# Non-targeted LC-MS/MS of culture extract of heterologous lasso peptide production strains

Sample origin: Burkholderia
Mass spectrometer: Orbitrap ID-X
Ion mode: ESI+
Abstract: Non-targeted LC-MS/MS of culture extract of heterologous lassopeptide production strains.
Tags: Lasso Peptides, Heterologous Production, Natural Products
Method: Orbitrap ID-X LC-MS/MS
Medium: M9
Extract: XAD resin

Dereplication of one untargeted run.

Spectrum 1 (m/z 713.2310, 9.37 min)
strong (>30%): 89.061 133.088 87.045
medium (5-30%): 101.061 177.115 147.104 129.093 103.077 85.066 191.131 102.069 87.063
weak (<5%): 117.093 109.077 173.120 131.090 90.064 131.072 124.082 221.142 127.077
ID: No annotation.

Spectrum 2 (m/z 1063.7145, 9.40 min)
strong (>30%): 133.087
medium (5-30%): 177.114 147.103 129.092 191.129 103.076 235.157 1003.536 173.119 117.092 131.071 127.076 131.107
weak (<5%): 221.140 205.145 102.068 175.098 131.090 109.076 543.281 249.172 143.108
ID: Not annotated.

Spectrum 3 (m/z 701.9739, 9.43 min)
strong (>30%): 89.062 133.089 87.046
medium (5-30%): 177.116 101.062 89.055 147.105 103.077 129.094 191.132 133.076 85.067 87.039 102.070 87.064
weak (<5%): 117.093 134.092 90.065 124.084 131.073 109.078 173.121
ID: No annotation.

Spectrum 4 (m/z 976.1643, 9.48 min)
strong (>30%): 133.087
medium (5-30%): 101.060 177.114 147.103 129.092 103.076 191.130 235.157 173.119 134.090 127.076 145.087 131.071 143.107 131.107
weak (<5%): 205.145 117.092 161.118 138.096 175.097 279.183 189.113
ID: Unknown.

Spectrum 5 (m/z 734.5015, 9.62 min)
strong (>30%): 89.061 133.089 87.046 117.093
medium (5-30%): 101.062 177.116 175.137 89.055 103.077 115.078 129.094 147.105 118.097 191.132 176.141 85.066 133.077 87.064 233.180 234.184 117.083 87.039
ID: Unassigned.

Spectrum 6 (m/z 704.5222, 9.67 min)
strong (>30%): 563.514 [C33H72O4P+]
medium (5-30%): 89.061 95.087 81.071 133.088 109.103 83.087 87.045
weak (<5%): 294.285 101.061 135.119 97.103 121.103 563.406
ID: Composition C38H75NO8P+; not identified further. Estimated probability 0.91.

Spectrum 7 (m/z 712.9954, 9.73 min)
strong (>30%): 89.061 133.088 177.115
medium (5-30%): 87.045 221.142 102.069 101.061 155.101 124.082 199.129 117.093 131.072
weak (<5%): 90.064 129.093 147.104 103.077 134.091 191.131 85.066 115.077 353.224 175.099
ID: Unknown.

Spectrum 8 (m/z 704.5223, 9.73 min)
strong (>30%): 563.517 [C33H72O4P+]
medium (5-30%): 89.061 95.087 81.071 133.089 109.103 87.046 83.087
weak (<5%): 563.407 [C30H60O7P+] 294.286 135.120 97.103
ID: Composition C38H75NO8P+; not identified further. Estimated probability 0.91.
